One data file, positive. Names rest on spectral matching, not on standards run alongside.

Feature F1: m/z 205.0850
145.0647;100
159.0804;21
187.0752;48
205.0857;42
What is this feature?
Ion formula C12H13O3+; adduct and structure open. (p = 1.00). It comes off at 227 s.
Candidates for C12H12O3 [M+H]+, with the chance of each: 3-(3-oxo-1,2-dihydroinden-5-yl)propanoic acid, O=C(O)CCc1ccc2c(c1)C(=O)CC2 (0.04) | 2-(6-methyl-3-oxo-1,2-dihydroinden-1-yl)acetic acid, Cc1ccc2c(c1)C(CC(=O)O)CC2=O (0.04) | 2-(5-methyl-3-oxo-1,2-dihydroinden-1-yl)acetic acid, Cc1ccc2c(c1)C(=O)CC2CC(=O)O (0.03) | none of these (0.89)
Annotated peaks: 145.0647 = C10H9O+ (loss of C2H4O2) | 159.0804 = C11H11O+ (loss of CH2O2) | 187.0752 = C12H11O2+ (loss of H2O) | 205.0857 = C12H13O3+ (precursor)

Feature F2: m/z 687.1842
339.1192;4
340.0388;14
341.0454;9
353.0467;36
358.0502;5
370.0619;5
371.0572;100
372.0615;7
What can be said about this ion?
Unassigned. It comes off at 229 s.

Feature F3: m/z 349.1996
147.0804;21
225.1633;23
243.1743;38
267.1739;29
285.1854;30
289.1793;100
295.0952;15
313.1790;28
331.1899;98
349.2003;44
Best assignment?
Ion formula C20H29O5+; adduct and structure open. (p = 1.00). It comes off at 231 s.
Annotated peaks: 147.0804 = C10H11O+ | 225.1633 = C17H21+ | 243.1743 = C17H23O+ | 267.1739 = C19H23O+ (loss of CH6O4) | 285.1854 = C19H25O2+ (loss of CH2O2 + H2O) | 289.1793 = C18H25O3+ (loss of C2H4O2) | 313.1790 = C20H25O3+ (loss of 2 H2O) | 331.1899 = C20H27O4+ (loss of H2O) | 349.2003 = C20H29O5+ (precursor)

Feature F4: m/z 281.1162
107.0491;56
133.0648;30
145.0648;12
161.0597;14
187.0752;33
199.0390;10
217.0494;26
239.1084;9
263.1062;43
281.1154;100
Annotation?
Ion formula C18H17O3+; adduct and structure open. (p = 1.00). It comes off at 232 s.
Annotated peaks: 107.0491 = C7H7O+ | 133.0648 = C9H9O+ | 145.0648 = C10H9O+ | 161.0597 = C10H9O2+ | 187.0752 = C12H11O2+ (loss of C6H6O) | 199.0390 = C12H7O3+ (loss of C6H10) | 263.1062 = C18H15O2+ (loss of H2O) | 281.1154 = C18H17O3+ (precursor)

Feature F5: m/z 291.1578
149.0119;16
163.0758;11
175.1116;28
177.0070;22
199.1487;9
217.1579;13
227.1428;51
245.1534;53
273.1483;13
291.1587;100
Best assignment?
Likely formula C17H22O4 ([M+H]+, ion C17H23O4+). (p = 0.90). It comes off at 233 s.
Annotated peaks: 163.0758 = C10H11O2+ | 175.1116 = C12H15O+ | 199.1487 = C15H19+ (loss of C2H4O4) | 217.1579 = C15H21O+ (loss of C2H2O3) | 227.1428 = C16H19O+ (loss of CH2O2 + H2O) | 245.1534 = C16H21O2+ (loss of CH2O2) | 273.1483 = C17H21O3+ (loss of H2O) | 291.1587 = C17H23O4+ (precursor)

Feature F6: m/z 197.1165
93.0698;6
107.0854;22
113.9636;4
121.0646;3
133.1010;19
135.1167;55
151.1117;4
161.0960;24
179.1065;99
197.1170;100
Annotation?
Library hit: Loliolide; C11H16O3; [M+H]+; CC1(C)CC(O)CC2(C)OC(=O)C=C12. It comes off at 236 s.
Annotated peaks: 93.0698 = C7H9+ | 107.0854 = C8H11+ (loss of C3H6O3) | 121.0646 = C8H9O+ (loss of C3H8O2) | 133.1010 = C10H13+ (loss of CH2O2 + H2O) | 135.1167 = C10H15+ (loss of CH2O3) | 151.1117 = C10H15O+ (loss of CH2O2) | 161.0960 = C11H13O+ (loss of 2 H2O) | 179.1065 = C11H15O2+ (loss of H2O) | 197.1170 = C11H17O3+ (precursor)

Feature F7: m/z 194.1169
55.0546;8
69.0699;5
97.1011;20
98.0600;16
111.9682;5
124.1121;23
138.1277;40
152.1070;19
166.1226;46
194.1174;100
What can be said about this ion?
Ion formula C11H16NO2+; adduct and structure open. (p = 0.92). It comes off at 237 s.
Annotated peaks: 55.0546 = C4H7+ | 69.0699 = C5H9+ | 97.1011 = C7H13+ (loss of C4H3NO2) | 98.0600 = C5H8NO+ (loss of C6H8O) | 124.1121 = C8H14N+ (loss of C3H2O2) | 138.1277 = C9H16N+ (loss of C2O2) | 152.1070 = C9H14NO+ (loss of C2H2O) | 166.1226 = C10H16NO+ (loss of CO) | 194.1174 = C11H16NO2+ (precursor)

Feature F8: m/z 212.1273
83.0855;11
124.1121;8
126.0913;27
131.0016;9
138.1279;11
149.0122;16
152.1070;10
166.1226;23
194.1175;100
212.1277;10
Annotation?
Ion formula C11H18NO3+; adduct and structure open. (p = 0.99). It comes off at 238 s.
Annotated peaks: 83.0855 = C6H11+ | 124.1121 = C8H14N+ (loss of C3H4O3) | 126.0913 = C7H12NO+ (loss of C4H6O2) | 138.1279 = C9H16N+ (loss of C2H2O3) | 152.1070 = C9H14NO+ (loss of C2H4O2) | 166.1226 = C10H16NO+ (loss of CH2O2) | 194.1175 = C11H16NO2+ (loss of H2O) | 212.1277 = C11H18NO3+ (precursor)

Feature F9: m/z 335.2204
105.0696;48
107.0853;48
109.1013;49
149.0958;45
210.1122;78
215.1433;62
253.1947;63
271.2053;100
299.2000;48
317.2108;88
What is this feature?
Likely formula C20H30O4 ([M+H]+, ion C20H31O4+). Likely class: Prenol lipids. (p = 0.94). It comes off at 240 s.
Candidates for C20H30O4 [M+H]+, with the chance of each: C=CC1(C)CC(O)C2(CCC3C(C)(C(=O)O)CCCC3(C)C2=O)C1 (0.09) | 8alpha-8-Hydroxy-12-oxo-13-abieten-18-oic acid, CC(C)C1=CC2(O)CCC3C(C)(C(=O)O)CCCC3(C)C2CC1=O (0.07) | none of these (0.84)
Annotated peaks: 105.0696 = C8H9+ | 107.0853 = C8H11+ | 109.1013 = C8H13+ | 149.0958 = C10H13O+ | 215.1433 = C15H19O+ | 253.1947 = C19H25+ (loss of CH6O4) | 271.2053 = C19H27O+ (loss of CH2O2 + H2O) | 299.2000 = C20H27O2+ (loss of 2 H2O) | 317.2108 = C20H29O3+ (loss of H2O)

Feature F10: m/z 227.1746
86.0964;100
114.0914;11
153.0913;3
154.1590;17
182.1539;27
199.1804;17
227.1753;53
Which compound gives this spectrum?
Likely formula C12H22N2O2 ([M+H]+, ion C12H23N2O2+). Likely class: Carboxylic acids and derivatives. (p = 0.97). It comes off at 240 s.
Candidates for C12H22N2O2 [M+H]+, with the chance of each: Cyclo(L-leucyl-leucyl), CC(C)CC1NC(=O)C(CC(C)C)NC1=O (0.51) | Cyclo-(Leu-Ile), CCC(C)C1N=C(O)C(CC(C)C)N=C1O (0.04) | none of these (0.45)
Annotated peaks: 86.0964 = C5H12N+ | 114.0914 = C6H12NO+ | 154.1590 = C10H20N+ (loss of C2H3NO2) | 182.1539 = C11H20NO+ (loss of CH3NO) | 199.1804 = C11H23N2O+ (loss of CO) | 227.1753 = C12H23N2O2+ (precursor)

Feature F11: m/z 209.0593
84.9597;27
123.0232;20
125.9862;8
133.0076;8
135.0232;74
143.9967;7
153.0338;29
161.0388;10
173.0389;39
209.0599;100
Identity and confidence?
Ion formula C14H9O2+; adduct and structure open. Possibly formed in the source. (p = 0.91). It comes off at 241 s.

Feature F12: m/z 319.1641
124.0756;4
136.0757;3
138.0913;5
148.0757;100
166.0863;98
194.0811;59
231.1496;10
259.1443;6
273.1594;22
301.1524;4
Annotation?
Likely formula C17H22N2O4 ([M+H]+, ion C17H23N2O4+). (p = 0.93). It comes off at 242 s.
Annotated peaks: 124.0756 = C7H10NO+ | 138.0913 = C8H12NO+ | 148.0757 = C9H10NO+ | 166.0863 = C9H12NO2+ | 194.0811 = C10H12NO3+ | 231.1496 = C14H19N2O+ (loss of C3H4O3) | 259.1443 = C15H19N2O2+ (loss of C2H4O2) | 273.1594 = C16H21N2O2+ (loss of CH2O2)

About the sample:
Organism or sample type: Mandrillus sphinx
Mass spectrometer: Q Exactive
Method: LC-MS/MS, Q Exactive, DDA
Extract: 50% methanol
Material: feces
Project: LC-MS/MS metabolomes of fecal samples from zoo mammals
Keywords: Feces
MassIVE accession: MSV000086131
